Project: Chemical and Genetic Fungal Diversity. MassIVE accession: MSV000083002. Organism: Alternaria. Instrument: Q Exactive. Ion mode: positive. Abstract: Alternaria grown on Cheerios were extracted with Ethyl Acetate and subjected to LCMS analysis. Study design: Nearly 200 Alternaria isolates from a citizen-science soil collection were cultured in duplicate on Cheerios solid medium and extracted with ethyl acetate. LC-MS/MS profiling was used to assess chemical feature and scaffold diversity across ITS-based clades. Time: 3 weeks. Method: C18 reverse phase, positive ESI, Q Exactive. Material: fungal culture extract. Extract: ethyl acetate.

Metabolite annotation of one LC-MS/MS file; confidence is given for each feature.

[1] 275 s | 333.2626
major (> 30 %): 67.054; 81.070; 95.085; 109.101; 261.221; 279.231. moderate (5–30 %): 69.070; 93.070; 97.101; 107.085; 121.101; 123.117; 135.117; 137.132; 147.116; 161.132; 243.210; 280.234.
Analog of 13,14-dihydro Prostaglandin F1-alpha (CCCCCC(O)CCC1C(O)CC(O)C1CCCCCCC(=O)O); mass difference -26.0157, -C2H2. (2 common, 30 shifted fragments) Likely C18H36O5, observed as [M+H]+. Suggests C2H2 fewer. The formula is firmer than the structure.
Assigned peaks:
- 67.054: C5H7+
- 69.070: C5H9+
- 81.070: C6H9+
- 93.070: C7H9+
- 95.085: C7H11+
- 97.101: C7H13+
- 107.085: C8H11+
- 109.101: C8H13+
- 135.117: C10H15+
- 137.132: C10H17+
- 147.116: C11H15+
- 161.132: C12H17+
- 243.210: C18H27+
- 261.221: C18H29O+
- 279.231: C18H31O2+

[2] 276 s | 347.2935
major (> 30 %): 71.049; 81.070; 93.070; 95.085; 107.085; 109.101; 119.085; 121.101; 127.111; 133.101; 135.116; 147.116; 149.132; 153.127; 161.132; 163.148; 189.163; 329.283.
Ion formula C23H39O2+; adduct and structure open. Estimated probability 0.99.
Assigned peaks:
- 71.049: C4H7O+
- 81.070: C6H9+
- 93.070: C7H9+
- 95.085: C7H11+
- 107.085: C8H11+
- 109.101: C8H13+
- 119.085: C9H11+
- 127.111: C8H15O+
- 133.101: C10H13+
- 135.116: C10H15+
- 147.116: C11H15+
- 149.132: C11H17+
- 153.127: C10H17O+
- 161.132: C12H17+
- 163.148: C12H19+
- 189.163: C14H21+
- 329.283: C23H37O+

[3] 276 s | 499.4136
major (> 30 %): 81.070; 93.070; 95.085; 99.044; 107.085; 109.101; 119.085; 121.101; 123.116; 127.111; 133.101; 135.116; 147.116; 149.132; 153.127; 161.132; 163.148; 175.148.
Level 3: related to the [M+H-H2O]+ ion of Protopanaxadiol, CC(C)=CCCC(C)(O)C1CCC2(C)C1C(O)CC1C3(C)CCC(O)C(C)(C)C3CCC12C, with +C3H4O (+56.0262 Da). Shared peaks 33, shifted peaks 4. Ion formula C33H55O3+. The formula is firmer than the structure.
Assigned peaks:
- 81.070: C6H9+
- 93.070: C7H9+
- 95.085: C7H11+
- 107.085: C8H11+
- 109.101: C8H13+
- 119.085: C9H11+
- 127.111: C8H15O+
- 133.101: C10H13+
- 135.116: C10H15+
- 147.116: C11H15+
- 149.132: C11H17+
- 153.127: C10H17O+
- 161.132: C12H17+
- 163.148: C12H19+
- 175.148: C13H19+

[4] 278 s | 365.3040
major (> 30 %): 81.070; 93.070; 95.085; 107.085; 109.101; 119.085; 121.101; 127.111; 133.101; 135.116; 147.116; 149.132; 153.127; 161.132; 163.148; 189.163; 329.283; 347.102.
Ion formula C23H41O3+; adduct and structure open. Estimated probability 0.98.
Assigned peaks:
- 81.070: C6H9+
- 93.070: C7H9+
- 95.085: C7H11+
- 107.085: C8H11+
- 109.101: C8H13+
- 119.085: C9H11+
- 127.111: C8H15O+
- 133.101: C10H13+
- 135.116: C10H15+
- 147.116: C11H15+
- 149.132: C11H17+
- 153.127: C10H17O+
- 161.132: C12H17+
- 163.148: C12H19+
- 189.163: C14H21+
- 329.283: C23H37O+

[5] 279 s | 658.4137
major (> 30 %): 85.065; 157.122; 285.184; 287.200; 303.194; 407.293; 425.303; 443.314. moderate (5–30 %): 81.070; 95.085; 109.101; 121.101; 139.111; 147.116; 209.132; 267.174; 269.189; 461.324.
C34H60NO11+; most likely C34H56O11 as [M+NH4]+. No structure assigned. Class: Steroids and steroid derivatives. Estimated probability 0.99.
Assigned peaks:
- 81.070: C6H9+
- 85.065: C5H9O+
- 95.085: C7H11+
- 109.101: C8H13+
- 139.111: C9H15O+
- 147.116: C11H15+
- 157.122: C9H17O2+
- 209.132: C16H17+
- 267.174: C19H23O+
- 269.189: C19H25O+
- 285.184: C19H25O2+
- 287.200: C19H27O2+
- 303.194: C19H27O3+
- 461.324: C28H45O5+

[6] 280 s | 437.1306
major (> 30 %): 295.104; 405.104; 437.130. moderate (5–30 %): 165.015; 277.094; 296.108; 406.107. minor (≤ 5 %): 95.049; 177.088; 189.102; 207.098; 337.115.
C21H22N2NaO7+; most likely C21H22N2O7 as [M+Na]+. No structure assigned. Estimated probability 0.92.
Assigned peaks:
- 165.015: C6H6NaO4+
- 277.094: C15H14N2NaO2+
- 295.104: C15H16N2NaO3+
- 405.104: C20H18N2NaO6+
- 437.130: C21H22N2NaO7+ precursor

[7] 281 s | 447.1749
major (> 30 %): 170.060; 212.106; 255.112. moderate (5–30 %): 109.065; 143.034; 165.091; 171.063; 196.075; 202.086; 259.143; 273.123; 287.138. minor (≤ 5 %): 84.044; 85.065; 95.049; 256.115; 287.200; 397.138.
Tentative composition C22H27N2O8+. Estimated probability 0.65.
Assigned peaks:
- 84.044: C4H6NO+
- 85.065: C5H9O+
- 95.049: C6H7O+
- 109.065: C7H9O+
- 143.034: C6H7O4+
- 165.091: C10H13O2+
- 170.060: C11H8NO+
- 196.075: C13H10NO+
- 202.086: C12H12NO2+
- 212.106: C14H14NO+
- 255.112: C15H15N2O2+
- 259.143: C15H19N2O2+
- 273.123: C15H17N2O3+
- 287.138: C16H19N2O3+
- 287.200: C19H27O2+

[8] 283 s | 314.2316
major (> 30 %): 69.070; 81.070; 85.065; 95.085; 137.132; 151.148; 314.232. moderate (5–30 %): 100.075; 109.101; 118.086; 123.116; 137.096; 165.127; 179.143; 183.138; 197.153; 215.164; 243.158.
Ion formula C17H32NO4+; adduct and structure open. Estimated probability 1.00.
Assigned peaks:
- 69.070: C5H9+
- 81.070: C6H9+
- 85.065: C5H9O+
- 95.085: C7H11+
- 100.075: C5H10NO+
- 109.101: C8H13+
- 118.086: C5H12NO2+
- 137.096: C9H13O+
- 137.132: C10H17+
- 151.148: C11H19+
- 165.127: C11H17O+
- 179.143: C12H19O+
- 183.138: C11H19O2+
- 197.153: C12H21O2+
- 215.164: C12H23O3+
- 243.158: C13H23O4+
- 314.232: C17H32NO4+ precursor

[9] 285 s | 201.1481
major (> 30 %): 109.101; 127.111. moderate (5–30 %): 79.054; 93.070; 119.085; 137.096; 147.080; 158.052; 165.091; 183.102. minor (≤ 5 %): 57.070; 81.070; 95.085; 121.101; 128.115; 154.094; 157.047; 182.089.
C11H21O3+; most likely C11H20O3 as [M+H]+. No structure assigned. Estimated probability 0.91.
Assigned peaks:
- 57.070: C4H9+
- 79.054: C6H7+
- 93.070: C7H9+
- 109.101: C8H13+
- 119.085: C9H11+
- 127.111: C8H15O+
- 137.096: C9H13O+

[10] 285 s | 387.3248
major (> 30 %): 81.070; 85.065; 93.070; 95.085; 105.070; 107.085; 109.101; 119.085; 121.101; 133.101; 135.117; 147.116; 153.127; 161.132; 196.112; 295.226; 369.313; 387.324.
Tentative composition C26H43O2+. Estimated probability 0.83.
Assigned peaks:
- 81.070: C6H9+
- 85.065: C5H9O+
- 93.070: C7H9+
- 95.085: C7H11+
- 105.070: C8H9+
- 107.085: C8H11+
- 109.101: C8H13+
- 119.085: C9H11+
- 133.101: C10H13+
- 135.117: C10H15+
- 147.116: C11H15+
- 153.127: C10H17O+
- 161.132: C12H17+
- 369.313: C26H41O+
- 387.324: C26H43O2+ precursor

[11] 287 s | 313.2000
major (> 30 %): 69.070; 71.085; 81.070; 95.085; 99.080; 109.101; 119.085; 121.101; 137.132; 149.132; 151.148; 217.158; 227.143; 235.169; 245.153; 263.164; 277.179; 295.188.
Ion formula C17H29O5+; adduct and structure open. Estimated probability 0.98.
Assigned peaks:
- 69.070: C5H9+
- 71.085: C5H11+
- 81.070: C6H9+
- 95.085: C7H11+
- 99.080: C6H11O+
- 109.101: C8H13+
- 119.085: C9H11+
- 137.132: C10H17+
- 149.132: C11H17+
- 151.148: C11H19+
- 217.158: C15H21O+
- 227.143: C16H19O+
- 235.169: C15H23O2+
- 245.153: C16H21O2+
- 263.164: C16H23O3+
- 277.179: C17H25O3+

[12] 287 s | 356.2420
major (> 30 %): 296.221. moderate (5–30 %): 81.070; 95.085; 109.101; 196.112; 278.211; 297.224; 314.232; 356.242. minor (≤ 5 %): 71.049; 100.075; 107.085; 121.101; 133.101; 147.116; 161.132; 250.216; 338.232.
C19H34NO5+; most likely C19H33NO5 as [M+H]+. No structure assigned. Estimated probability 0.80.
Assigned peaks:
- 81.070: C6H9+
- 95.085: C7H11+
- 100.075: C5H10NO+
- 109.101: C8H13+
- 133.101: C10H13+
- 147.116: C11H15+
- 161.132: C12H17+
- 250.216: C16H28NO+
- 278.211: C17H28NO2+
- 296.221: C17H30NO3+
- 314.232: C17H32NO4+
- 356.242: C19H34NO5+ precursor

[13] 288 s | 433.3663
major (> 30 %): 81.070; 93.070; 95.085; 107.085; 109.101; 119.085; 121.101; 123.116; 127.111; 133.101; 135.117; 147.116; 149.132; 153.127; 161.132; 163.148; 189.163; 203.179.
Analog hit: a known compound | CC(=O)OC(C)(C)C1CCC(C)(C2CCC3(C)C2CCC2C4(C)CCC(O)C(C)(C)C4CCC23C)O1 | [M+H]+ | delta -70.0419 | -C4H6O. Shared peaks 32, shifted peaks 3. Likely C28H48O3, observed as [M+H]+. The formula is firmer than the structure.
Assigned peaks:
- 81.070: C6H9+
- 93.070: C7H9+
- 95.085: C7H11+
- 107.085: C8H11+
- 109.101: C8H13+
- 119.085: C9H11+
- 127.111: C8H15O+
- 133.101: C10H13+
- 135.117: C10H15+
- 147.116: C11H15+
- 149.132: C11H17+
- 161.132: C12H17+
- 163.148: C12H19+
- 189.163: C14H21+
- 203.179: C15H23+

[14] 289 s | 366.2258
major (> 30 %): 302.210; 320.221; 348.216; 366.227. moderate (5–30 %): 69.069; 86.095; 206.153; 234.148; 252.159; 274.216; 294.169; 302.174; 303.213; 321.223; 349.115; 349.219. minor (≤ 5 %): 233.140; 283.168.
C20H32NO5+; most likely C20H31NO5 as [M+H]+. No structure assigned. Estimated probability 0.94.
Assigned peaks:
- 69.069: C5H9+
- 206.153: C13H20NO+
- 234.148: C14H20NO2+
- 252.159: C14H22NO3+
- 274.216: C18H28NO+
- 283.168: C19H23O2+
- 294.169: C16H24NO4+
- 302.174: C18H24NO3+
- 302.210: C19H28NO2+
- 320.221: C19H30NO3+
- 348.216: C20H30NO4+
- 366.227: C20H32NO5+ precursor

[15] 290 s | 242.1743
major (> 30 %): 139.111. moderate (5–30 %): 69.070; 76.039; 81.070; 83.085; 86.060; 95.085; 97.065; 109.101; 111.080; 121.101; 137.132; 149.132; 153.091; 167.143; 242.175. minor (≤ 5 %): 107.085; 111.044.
Ion formula C13H24NO3+; adduct and structure open. Estimated probability 0.99.
Assigned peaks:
- 69.070: C5H9+
- 76.039: C2H6NO2+
- 81.070: C6H9+
- 83.085: C6H11+
- 86.060: C4H8NO+
- 95.085: C7H11+
- 97.065: C6H9O+
- 107.085: C8H11+
- 109.101: C8H13+
- 111.044: C6H7O2+
- 111.080: C7H11O+
- 137.132: C10H17+
- 139.111: C9H15O+
- 149.132: C11H17+
- 153.091: C9H13O2+
- 167.143: C11H19O+
- 242.175: C13H24NO3+ precursor

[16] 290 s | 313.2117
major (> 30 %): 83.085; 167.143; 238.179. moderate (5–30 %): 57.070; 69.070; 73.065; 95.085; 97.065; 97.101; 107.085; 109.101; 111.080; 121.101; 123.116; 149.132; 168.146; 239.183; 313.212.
Ion formula C16H29N2O4+; adduct and structure open. Class: Carboxylic acids and derivatives. Estimated probability 0.97.
Assigned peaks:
- 57.070: C4H9+
- 69.070: C5H9+
- 73.065: C4H9O+
- 83.085: C6H11+
- 95.085: C7H11+
- 97.065: C6H9O+
- 97.101: C7H13+
- 107.085: C8H11+
- 109.101: C8H13+
- 111.080: C7H11O+
- 149.132: C11H17+
- 167.143: C11H19O+
- 238.179: C14H24NO2+
- 313.212: C16H29N2O4+ precursor

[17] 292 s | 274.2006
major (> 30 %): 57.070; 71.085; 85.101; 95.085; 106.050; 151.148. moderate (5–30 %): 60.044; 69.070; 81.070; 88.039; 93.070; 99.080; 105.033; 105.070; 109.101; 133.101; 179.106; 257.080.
C14H28NO4+; most likely C14H27NO4 as [M+H]+. No structure assigned. Class: Carboxylic acids and derivatives. Estimated probability 0.99.
Assigned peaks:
- 57.070: C4H9+
- 60.044: C2H6NO+
- 69.070: C5H9+
- 71.085: C5H11+
- 81.070: C6H9+
- 85.101: C6H13+
- 88.039: C3H6NO2+
- 93.070: C7H9+
- 95.085: C7H11+
- 99.080: C6H11O+
- 105.033: C7H5O+
- 105.070: C8H9+
- 106.050: C3H8NO3+
- 109.101: C8H13+
- 133.101: C10H13+
- 151.148: C11H19+
- 179.106: C11H15O2+

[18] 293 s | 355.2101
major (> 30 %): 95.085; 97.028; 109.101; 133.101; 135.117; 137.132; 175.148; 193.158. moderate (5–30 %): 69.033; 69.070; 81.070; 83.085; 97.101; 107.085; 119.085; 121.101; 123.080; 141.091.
Ion formula C19H31O6+; adduct and structure open. Estimated probability 0.99.
Assigned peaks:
- 69.033: C4H5O+
- 69.070: C5H9+
- 81.070: C6H9+
- 83.085: C6H11+
- 95.085: C7H11+
- 97.028: C5H5O2+
- 97.101: C7H13+
- 107.085: C8H11+
- 109.101: C8H13+
- 119.085: C9H11+
- 123.080: C8H11O+
- 133.101: C10H13+
- 135.117: C10H15+
- 137.132: C10H17+
- 141.091: C8H13O2+
- 175.148: C13H19+
- 193.158: C13H21O+

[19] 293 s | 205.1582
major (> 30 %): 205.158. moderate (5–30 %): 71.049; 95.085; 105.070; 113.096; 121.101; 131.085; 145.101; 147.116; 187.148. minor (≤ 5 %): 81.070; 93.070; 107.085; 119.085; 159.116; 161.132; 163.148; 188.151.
Ion formula C14H21O+; adduct and structure open. Estimated probability 1.00.
Assigned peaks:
- 71.049: C4H7O+
- 81.070: C6H9+
- 93.070: C7H9+
- 95.085: C7H11+
- 105.070: C8H9+
- 107.085: C8H11+
- 113.096: C7H13O+
- 119.085: C9H11+
- 131.085: C10H11+
- 145.101: C11H13+
- 147.116: C11H15+
- 159.116: C12H15+
- 161.132: C12H17+
- 163.148: C12H19+
- 187.148: C14H19+
- 205.158: C14H21O+ precursor

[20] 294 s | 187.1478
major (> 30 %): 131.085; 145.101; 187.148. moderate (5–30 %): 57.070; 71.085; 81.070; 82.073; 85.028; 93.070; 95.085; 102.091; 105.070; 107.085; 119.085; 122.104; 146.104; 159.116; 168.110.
Ion formula C14H19+; adduct and structure open. Estimated probability 0.99.
Assigned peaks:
- 57.070: C4H9+
- 71.085: C5H11+
- 81.070: C6H9+
- 93.070: C7H9+
- 95.085: C7H11+
- 105.070: C8H9+
- 107.085: C8H11+
- 119.085: C9H11+
- 131.085: C10H11+
- 145.101: C11H13+
- 159.116: C12H15+
- 187.148: C14H19+ precursor
